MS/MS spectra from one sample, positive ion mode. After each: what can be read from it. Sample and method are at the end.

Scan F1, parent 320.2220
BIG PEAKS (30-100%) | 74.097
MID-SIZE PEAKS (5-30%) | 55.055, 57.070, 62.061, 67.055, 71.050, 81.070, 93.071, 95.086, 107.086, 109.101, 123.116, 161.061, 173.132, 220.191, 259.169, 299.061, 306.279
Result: The ion is C19H30NO3+. Elutes at 6.7 min.
Annotated peaks: m/z 55.055 C4H7+; m/z 57.070 C4H9+; m/z 62.061 C2H8NO+; m/z 67.055 C5H7+; m/z 71.050 C4H7O+; m/z 74.097 C4H12N+; m/z 81.070 C6H9+; m/z 93.071 C7H9+; m/z 95.086 C7H11+; m/z 107.086 C8H11+; m/z 109.101 C8H13+; m/z 123.116 C9H15+ (C10H15NO3 lost); m/z 161.061 C10H9O2+ (C9H21NO lost); m/z 173.132 C13H17+ (C6H13NO3 lost); m/z 220.191 C11H26NO3+ (C8H4 lost)

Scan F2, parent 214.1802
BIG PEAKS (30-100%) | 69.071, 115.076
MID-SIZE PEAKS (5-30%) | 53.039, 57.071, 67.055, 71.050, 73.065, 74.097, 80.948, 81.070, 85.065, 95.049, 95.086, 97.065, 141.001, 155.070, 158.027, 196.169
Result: The ion is C12H24NO2+. Elutes at 6.9 min.
Annotated peaks: m/z 53.039 C4H5+ (C8H19NO2 lost); m/z 57.071 C4H9+ (C8H15NO2 lost); m/z 67.055 C5H7+ (C7H17NO2 lost); m/z 69.071 C5H9+ (C7H15NO2 lost); m/z 71.050 C4H7O+ (C8H17NO lost); m/z 73.065 C4H9O+ (C8H15NO lost); m/z 81.070 C6H9+ (C6H15NO2 lost); m/z 85.065 C5H9O+ (C7H15NO lost); m/z 95.049 C6H7O+ (C6H17NO lost); m/z 95.086 C7H11+ (C5H13NO2 lost); m/z 97.065 C6H9O+ (C6H15NO lost); m/z 115.076 C6H11O2+ (C6H13N lost); m/z 196.169 C12H22NO+ (H2O lost)

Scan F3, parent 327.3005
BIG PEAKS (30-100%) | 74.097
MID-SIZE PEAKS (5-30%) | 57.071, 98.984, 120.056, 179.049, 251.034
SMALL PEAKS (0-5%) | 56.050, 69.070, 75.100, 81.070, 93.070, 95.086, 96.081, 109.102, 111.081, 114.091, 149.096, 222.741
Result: The ion is C19H39N2O2+. Elutes at 6.9 min.
Annotated peaks: m/z 57.071 C4H9+; m/z 74.097 C4H12N+; m/z 93.070 C7H9+; m/z 95.086 C7H11+; m/z 111.081 C7H11O+

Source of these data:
Source given for the study: environmental samples
Instrument: Q Exactive HF
Preparation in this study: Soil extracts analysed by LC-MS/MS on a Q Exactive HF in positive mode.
Setting: forest
Method: positive mode LC-MS/MS, Q Exactive HF
Material: forest soil
Study: Tuebingen Forest Soil Meta-Metabolome
Repository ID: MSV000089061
